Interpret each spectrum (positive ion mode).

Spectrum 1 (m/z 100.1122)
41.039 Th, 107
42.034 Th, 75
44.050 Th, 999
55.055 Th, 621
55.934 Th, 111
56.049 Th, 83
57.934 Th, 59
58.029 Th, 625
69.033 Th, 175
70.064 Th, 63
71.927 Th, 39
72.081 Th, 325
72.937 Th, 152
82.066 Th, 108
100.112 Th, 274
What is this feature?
C6H14N+; most likely C6H13N as [M+H]+. No structure assigned. (p = 0.97).
Peak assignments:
- 100.112 C6H14N+ (precursor)
- 72.081 C4H10N+
- 56.049 C3H6N+
- 55.055 C4H7+
- 44.050 C2H6N+
- 42.034 C2H4N+
- 41.039 C3H5+
Chance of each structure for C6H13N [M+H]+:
- 0.13 CC1CCCCN1
- 0.06 Cyclohexylamine, NC1CCCCC1
- 0.03 2,5-dimethylpyrrolidine, CC1CCC(C)N1
- 0.78 something else

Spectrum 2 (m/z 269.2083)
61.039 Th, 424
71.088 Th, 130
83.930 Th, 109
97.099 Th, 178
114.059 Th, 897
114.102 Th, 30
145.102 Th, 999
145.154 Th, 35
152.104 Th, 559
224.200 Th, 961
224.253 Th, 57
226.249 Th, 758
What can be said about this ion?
Unknown.

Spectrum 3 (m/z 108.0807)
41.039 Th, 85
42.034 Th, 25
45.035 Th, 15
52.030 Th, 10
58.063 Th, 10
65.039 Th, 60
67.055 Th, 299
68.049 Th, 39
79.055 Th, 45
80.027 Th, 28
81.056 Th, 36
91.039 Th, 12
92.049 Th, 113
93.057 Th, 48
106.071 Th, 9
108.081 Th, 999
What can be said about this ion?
Ion formula C7H10N+; adduct and structure open. Likely class: Pyridines and derivatives. (p = 1.00).
Peak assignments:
- 108.081 C7H10N+ (precursor)
- 93.057 C6H7N+•
- 92.049 C6H6N+
- 79.055 C6H7+
- 68.049 C4H6N+
- 67.055 C5H7+
- 65.039 C5H5+
- 42.034 C2H4N+
- 41.039 C3H5+

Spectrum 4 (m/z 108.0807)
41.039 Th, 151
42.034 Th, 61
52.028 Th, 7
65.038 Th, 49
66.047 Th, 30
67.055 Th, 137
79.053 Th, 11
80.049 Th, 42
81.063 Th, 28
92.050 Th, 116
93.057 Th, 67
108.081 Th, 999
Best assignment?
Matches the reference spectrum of 2,6-Dimethylpyridine. Formula C7H9N, ion [M+H]+, structure Cc1cccc(C)n1. Stereochemistry is not determined.
Peak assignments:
- 108.081 C7H10N+ (precursor)
- 93.057 C6H7N+•
- 92.050 C6H6N+
- 80.049 C5H6N+
- 79.053 C6H7+
- 67.055 C5H7+
- 65.038 C5H5+
- 42.034 C2H4N+
- 41.039 C3H5+

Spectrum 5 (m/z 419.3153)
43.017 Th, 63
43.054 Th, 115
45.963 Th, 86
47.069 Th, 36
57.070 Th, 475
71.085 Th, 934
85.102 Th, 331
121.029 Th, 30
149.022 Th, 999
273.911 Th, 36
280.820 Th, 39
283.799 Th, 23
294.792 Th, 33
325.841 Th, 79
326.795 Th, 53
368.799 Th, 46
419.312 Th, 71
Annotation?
C26H42O4, seen as [M+H]+. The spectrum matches Bis(3,5,5-trimethylhexyl) phthalate, CC(CCOC(=O)c1ccccc1C(=O)OCCC(C)CC(C)(C)C)CC(C)(C)C (MSI level 2). The spectrum does not separate it from Diisononyl phthalate (CC(C)CCCCCCOC(=O)c1ccccc1C(=O)OCCCCCCC(C)C).
Peak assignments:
- 419.312 C26H43O4+ (precursor)
- 149.022 C8H5O3+
- 85.102 C6H13+
- 71.085 C5H11+
- 57.070 C4H9+
- 43.054 C3H7+

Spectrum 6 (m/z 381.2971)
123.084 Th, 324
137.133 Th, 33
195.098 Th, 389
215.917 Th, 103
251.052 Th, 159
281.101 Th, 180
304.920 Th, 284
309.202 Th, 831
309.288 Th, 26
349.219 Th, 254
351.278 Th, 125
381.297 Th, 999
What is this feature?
No annotation.

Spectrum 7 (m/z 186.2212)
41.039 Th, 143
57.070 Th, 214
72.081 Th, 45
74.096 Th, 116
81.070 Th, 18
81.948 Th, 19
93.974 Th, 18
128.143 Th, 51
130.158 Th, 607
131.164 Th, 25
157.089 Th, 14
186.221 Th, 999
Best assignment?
Neutral formula C12H27N ([M+H]+); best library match Tributylamine, SMILES CCCCN(CCCC)CCCC.
Peak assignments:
- 186.221 C12H28N+ (precursor)
- 130.158 C8H20N+ (piece *N(CCCC)CCCC)
- 128.143 C8H18N+ (piece *N(CCCC)CCCC)
- 74.096 C4H12N+
- 72.081 C4H10N+
- 57.070 C4H9+ (piece *CCCC)

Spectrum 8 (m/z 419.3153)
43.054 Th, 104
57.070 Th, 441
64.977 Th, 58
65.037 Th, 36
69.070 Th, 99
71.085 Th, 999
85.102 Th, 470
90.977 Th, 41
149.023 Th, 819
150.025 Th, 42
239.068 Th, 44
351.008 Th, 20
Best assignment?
C26H42O4, seen as [M+H]+. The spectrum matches Bis(3,5,5-trimethylhexyl) phthalate, CC(CCOC(=O)c1ccccc1C(=O)OCCC(C)CC(C)(C)C)CC(C)(C)C (MSI level 2). No standard was run, so an isomer is possible.
Peak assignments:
- 149.023 C8H5O3+
- 71.085 C5H11+
- 57.070 C4H9+
- 43.054 C3H7+

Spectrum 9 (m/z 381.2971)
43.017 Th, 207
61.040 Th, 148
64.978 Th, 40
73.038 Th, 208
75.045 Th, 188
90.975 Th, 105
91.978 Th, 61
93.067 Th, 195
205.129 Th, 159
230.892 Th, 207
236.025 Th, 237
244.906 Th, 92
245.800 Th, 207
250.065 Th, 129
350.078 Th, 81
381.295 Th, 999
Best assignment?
Not annotated.

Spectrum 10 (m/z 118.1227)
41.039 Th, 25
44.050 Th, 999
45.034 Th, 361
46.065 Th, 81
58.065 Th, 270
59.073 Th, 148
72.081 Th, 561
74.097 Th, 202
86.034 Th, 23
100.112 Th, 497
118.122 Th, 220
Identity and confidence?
Neutral formula C6H15NO ([M+H]+); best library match N,N-Diethylethanolamine, SMILES CCN(CC)CCO.
Peak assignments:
- 118.122 C6H16NO+ (precursor)
- 100.112 C6H14N+
- 74.097 C4H12N+
- 72.081 C4H10N+
- 58.065 C3H8N+
- 46.065 C2H8N+
- 45.034 C2H5O+
- 44.050 C2H6N+

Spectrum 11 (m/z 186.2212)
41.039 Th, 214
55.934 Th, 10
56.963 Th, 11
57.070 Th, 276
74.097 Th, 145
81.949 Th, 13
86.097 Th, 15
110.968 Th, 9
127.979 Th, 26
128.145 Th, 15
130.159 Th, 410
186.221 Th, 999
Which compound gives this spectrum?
Ion formula C12H28N+; adduct and structure open. (p = 1.00).
Peak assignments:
- 186.221 C12H28N+ (precursor)
- 130.159 C8H20N+
- 74.097 C4H12N+
- 57.070 C4H9+
- 41.039 C3H5+

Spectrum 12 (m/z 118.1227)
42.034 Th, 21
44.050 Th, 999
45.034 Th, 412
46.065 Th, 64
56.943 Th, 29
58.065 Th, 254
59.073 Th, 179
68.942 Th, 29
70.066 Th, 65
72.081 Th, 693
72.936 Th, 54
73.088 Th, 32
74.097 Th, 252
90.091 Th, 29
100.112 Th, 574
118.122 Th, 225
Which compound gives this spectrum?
Level 2: N,N-Diethylethanolamine | C6H15NO | [M+H]+ | C(C)N(CC)CCO.
Peak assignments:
- 118.122 C6H16NO+ (precursor)
- 100.112 C6H14N+
- 74.097 C4H12N+
- 72.081 C4H10N+
- 70.066 C4H8N+
- 58.065 C3H8N+
- 46.065 C2H8N+
- 45.034 C2H5O+
- 44.050 C2H6N+

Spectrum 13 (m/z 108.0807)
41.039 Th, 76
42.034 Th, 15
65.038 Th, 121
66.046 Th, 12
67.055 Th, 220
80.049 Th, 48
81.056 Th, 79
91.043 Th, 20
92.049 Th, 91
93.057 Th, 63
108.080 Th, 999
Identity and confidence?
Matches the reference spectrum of 2,6-Dimethylpyridine. Formula C7H9N, ion [M+H]+, structure Cc1cccc(C)n1.
Peak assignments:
- 108.080 C7H10N+ (precursor)
- 93.057 C6H7N+•
- 92.049 C6H6N+
- 80.049 C5H6N+
- 67.055 C5H7+
- 65.038 C5H5+
- 42.034 C2H4N+
- 41.039 C3H5+

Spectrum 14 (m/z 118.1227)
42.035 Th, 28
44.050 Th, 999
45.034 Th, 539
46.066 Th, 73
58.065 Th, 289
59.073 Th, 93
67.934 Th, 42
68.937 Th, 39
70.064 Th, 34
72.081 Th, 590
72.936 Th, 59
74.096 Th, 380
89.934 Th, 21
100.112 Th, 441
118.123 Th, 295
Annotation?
Neutral formula C6H15NO ([M+H]+); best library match N,N-Diethylethanolamine, SMILES CCN(CC)CCO.
Peak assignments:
- 118.123 C6H16NO+ (precursor)
- 100.112 C6H14N+
- 74.096 C4H12N+
- 72.081 C4H10N+
- 70.064 C4H8N+
- 58.065 C3H8N+
- 46.066 C2H8N+
- 45.034 C2H5O+
- 44.050 C2H6N+

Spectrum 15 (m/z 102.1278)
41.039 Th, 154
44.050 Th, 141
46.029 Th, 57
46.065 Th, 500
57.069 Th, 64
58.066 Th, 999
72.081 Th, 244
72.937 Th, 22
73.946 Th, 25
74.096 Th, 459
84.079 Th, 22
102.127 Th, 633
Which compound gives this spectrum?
Ion formula C6H16N+; adduct and structure open. Likely class: Organonitrogen compounds. (p = 1.00).
Peak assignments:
- 102.127 C6H16N+ (precursor)
- 74.096 C4H12N+
- 72.081 C4H10N+
- 58.066 C3H8N+
- 57.069 C4H9+
- 46.065 C2H8N+
- 44.050 C2H6N+
- 41.039 C3H5+

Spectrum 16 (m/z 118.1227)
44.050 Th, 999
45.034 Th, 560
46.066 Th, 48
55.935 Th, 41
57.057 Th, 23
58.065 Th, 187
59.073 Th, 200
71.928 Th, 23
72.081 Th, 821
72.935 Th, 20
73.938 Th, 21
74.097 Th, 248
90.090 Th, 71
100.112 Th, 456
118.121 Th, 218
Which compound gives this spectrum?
Level 2: N,N-Diethylethanolamine | C6H15NO | [M+H]+ | C(O)CN(CC)CC.
Peak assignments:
- 118.121 C6H16NO+ (precursor)
- 100.112 C6H14N+
- 74.097 C4H12N+
- 72.081 C4H10N+
- 58.065 C3H8N+
- 45.034 C2H5O+
- 44.050 C2H6N+

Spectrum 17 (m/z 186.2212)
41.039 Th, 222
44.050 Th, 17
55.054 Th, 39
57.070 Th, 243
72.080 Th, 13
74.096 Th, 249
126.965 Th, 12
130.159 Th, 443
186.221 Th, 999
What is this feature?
Ion formula C12H28N+; adduct and structure open. Likely class: Organonitrogen compounds. (p = 1.00).
Peak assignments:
- 186.221 C12H28N+ (precursor)
- 130.159 C8H20N+
- 74.096 C4H12N+
- 57.070 C4H9+
- 55.054 C4H7+
- 41.039 C3H5+

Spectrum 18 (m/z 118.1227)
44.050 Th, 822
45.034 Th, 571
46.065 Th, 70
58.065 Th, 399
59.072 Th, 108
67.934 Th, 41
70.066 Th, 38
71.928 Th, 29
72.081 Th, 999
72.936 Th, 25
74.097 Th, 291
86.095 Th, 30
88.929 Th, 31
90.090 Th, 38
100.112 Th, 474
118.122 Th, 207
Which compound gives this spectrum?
Putatively N,N-Diethylethanolamine (C6H15NO, [M+H]+): CCN(CC)CCO.
Peak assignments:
- 118.122 C6H16NO+ (precursor)
- 100.112 C6H14N+
- 74.097 C4H12N+
- 72.081 C4H10N+
- 70.066 C4H8N+
- 58.065 C3H8N+
- 46.065 C2H8N+
- 45.034 C2H5O+
- 44.050 C2H6N+

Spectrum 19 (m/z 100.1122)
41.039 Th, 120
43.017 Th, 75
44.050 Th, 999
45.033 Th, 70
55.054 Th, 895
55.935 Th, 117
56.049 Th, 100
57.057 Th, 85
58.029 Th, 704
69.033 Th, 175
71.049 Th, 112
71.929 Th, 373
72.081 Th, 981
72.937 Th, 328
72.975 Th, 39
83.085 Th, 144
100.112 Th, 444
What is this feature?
C6H14N+; most likely C6H13N as [M+H]+. No structure assigned. (p = 0.97).
Peak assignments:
- 100.112 C6H14N+ (precursor)
- 83.085 C6H11+
- 72.081 C4H10N+
- 56.049 C3H6N+
- 55.054 C4H7+
- 44.050 C2H6N+
- 41.039 C3H5+
Chance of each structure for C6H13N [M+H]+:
- 0.13 CC1CCCCN1
- 0.06 Cyclohexylamine, NC1CCCCC1
- 0.03 2,5-dimethylpyrrolidine, CC1CCC(C)N1
- 0.78 something else

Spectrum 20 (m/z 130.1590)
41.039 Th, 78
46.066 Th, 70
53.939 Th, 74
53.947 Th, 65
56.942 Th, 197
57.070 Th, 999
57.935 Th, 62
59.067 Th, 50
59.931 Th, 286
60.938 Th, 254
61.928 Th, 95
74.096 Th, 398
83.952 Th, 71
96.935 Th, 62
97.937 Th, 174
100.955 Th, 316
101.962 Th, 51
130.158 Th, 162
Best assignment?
Ion formula C8H20N+; adduct and structure open. Likely class: Organonitrogen compounds. (p = 0.99).
Peak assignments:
- 130.158 C8H20N+ (precursor)
- 74.096 C4H12N+
- 57.070 C4H9+
- 46.066 C2H8N+
- 41.039 C3H5+

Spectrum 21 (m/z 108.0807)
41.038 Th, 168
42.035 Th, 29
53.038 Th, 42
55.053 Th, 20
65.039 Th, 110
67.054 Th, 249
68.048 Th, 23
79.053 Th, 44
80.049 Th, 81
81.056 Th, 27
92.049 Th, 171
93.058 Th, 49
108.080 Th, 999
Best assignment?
2,6-Dimethylpyridine, C7H9N, [M+H]+, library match (level 2). SMILES Cc1cccc(C)n1.
Peak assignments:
- 108.080 C7H10N+ (precursor)
- 93.058 C6H7N+•
- 92.049 C6H6N+
- 80.049 C5H6N+
- 79.053 C6H7+
- 67.054 C5H7+
- 65.039 C5H5+
- 41.038 C3H5+

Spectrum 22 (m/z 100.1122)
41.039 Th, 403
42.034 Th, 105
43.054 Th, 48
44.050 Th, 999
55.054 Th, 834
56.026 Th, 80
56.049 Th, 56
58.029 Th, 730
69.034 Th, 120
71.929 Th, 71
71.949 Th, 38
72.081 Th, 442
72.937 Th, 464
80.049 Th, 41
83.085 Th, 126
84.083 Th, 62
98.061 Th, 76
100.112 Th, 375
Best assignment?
C6H14N+; most likely C6H13N as [M+H]+. No structure assigned. (p = 0.96).
Peak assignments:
- 100.112 C6H14N+ (precursor)
- 83.085 C6H11+
- 72.081 C4H10N+
- 56.049 C3H6N+
- 55.054 C4H7+
- 44.050 C2H6N+
- 43.054 C3H7+
- 42.034 C2H4N+
- 41.039 C3H5+
Chance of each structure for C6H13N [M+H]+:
- 0.13 CC1CCCCN1
- 0.06 Cyclohexylamine, NC1CCCCC1
- 0.03 2,5-dimethylpyrrolidine, CC1CCC(C)N1
- 0.78 something else

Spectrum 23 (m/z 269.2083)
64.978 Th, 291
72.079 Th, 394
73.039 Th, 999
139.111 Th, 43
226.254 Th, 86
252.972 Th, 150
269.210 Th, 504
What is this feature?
Unknown.

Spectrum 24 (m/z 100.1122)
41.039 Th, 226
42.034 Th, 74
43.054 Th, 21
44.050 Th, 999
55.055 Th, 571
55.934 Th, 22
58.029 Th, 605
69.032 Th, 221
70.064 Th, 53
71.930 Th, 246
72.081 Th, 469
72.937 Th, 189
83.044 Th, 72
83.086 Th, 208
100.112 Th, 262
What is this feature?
C6H14N+; most likely C6H13N as [M+H]+. No structure assigned. (p = 0.97).
Peak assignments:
- 100.112 C6H14N+ (precursor)
- 83.086 C6H11+
- 72.081 C4H10N+
- 55.055 C4H7+
- 44.050 C2H6N+
- 42.034 C2H4N+
- 41.039 C3H5+
Chance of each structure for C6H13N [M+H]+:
- 0.13 CC1CCCCN1
- 0.06 Cyclohexylamine, NC1CCCCC1
- 0.03 2,5-dimethylpyrrolidine, CC1CCC(C)N1
- 0.78 something else

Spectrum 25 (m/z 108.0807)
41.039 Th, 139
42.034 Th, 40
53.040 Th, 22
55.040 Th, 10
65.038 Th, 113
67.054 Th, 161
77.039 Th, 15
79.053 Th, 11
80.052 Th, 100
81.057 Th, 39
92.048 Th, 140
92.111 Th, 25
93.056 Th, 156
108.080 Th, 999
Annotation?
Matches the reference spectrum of 2,6-Dimethylpyridine. Formula C7H9N, ion [M+H]+, structure Cc1cccc(C)n1.
Peak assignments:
- 108.080 C7H10N+ (precursor)
- 93.056 C6H7N+•
- 67.054 C5H7+
- 65.038 C5H5+
- 42.034 C2H4N+
- 41.039 C3H5+

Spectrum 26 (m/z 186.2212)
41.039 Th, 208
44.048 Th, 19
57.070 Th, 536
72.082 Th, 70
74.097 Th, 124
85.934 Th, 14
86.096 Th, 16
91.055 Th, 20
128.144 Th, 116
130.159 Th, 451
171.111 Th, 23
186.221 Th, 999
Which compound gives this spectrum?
Ion formula C12H28N+; adduct and structure open. (p = 1.00).
Peak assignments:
- 186.221 C12H28N+ (precursor)
- 130.159 C8H20N+
- 128.144 C8H18N+
- 74.097 C4H12N+
- 57.070 C4H9+
- 41.039 C3H5+

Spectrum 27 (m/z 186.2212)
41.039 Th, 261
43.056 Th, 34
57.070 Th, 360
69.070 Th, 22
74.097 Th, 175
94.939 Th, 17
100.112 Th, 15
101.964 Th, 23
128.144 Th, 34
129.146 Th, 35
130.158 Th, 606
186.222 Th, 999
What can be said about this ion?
Ion formula C12H28N+; adduct and structure open. (p = 1.00).
Peak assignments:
- 186.222 C12H28N+ (precursor)
- 130.158 C8H20N+
- 128.144 C8H18N+
- 74.097 C4H12N+
- 57.070 C4H9+
- 41.039 C3H5+

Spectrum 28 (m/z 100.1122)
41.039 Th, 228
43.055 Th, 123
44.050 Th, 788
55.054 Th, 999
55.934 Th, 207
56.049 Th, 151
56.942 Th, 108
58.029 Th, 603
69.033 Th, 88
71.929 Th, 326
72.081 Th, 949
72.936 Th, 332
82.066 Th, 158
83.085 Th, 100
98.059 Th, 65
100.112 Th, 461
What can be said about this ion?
C6H14N+; most likely C6H13N as [M+H]+. No structure assigned. (p = 0.96).
Peak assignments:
- 100.112 C6H14N+ (precursor)
- 83.085 C6H11+
- 72.081 C4H10N+
- 56.049 C3H6N+
- 55.054 C4H7+
- 44.050 C2H6N+
- 43.055 C3H7+
- 41.039 C3H5+
Chance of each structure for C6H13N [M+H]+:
- 0.13 CC1CCCCN1
- 0.06 Cyclohexylamine, NC1CCCCC1
- 0.03 2,5-dimethylpyrrolidine, CC1CCC(C)N1
- 0.78 something else

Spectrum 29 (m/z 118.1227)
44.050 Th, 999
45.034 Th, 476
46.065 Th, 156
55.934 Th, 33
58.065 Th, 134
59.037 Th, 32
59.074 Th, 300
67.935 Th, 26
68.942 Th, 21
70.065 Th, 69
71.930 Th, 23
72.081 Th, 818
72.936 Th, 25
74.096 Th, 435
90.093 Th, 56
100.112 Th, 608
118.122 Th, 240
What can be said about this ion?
C6H15NO, seen as [M+H]+. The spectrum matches N,N-Diethylethanolamine, C(CO)N(CC)CC (MSI level 2). No standard was run, so an isomer is possible.
Peak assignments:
- 118.122 C6H16NO+ (precursor)
- 100.112 C6H14N+
- 74.096 C4H12N+
- 72.081 C4H10N+
- 70.065 C4H8N+
- 58.065 C3H8N+
- 46.065 C2H8N+
- 45.034 C2H5O+
- 44.050 C2H6N+

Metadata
Sample origin: Homo sapiens
MS platform: 6545 Q-TOF LC/MS
Project: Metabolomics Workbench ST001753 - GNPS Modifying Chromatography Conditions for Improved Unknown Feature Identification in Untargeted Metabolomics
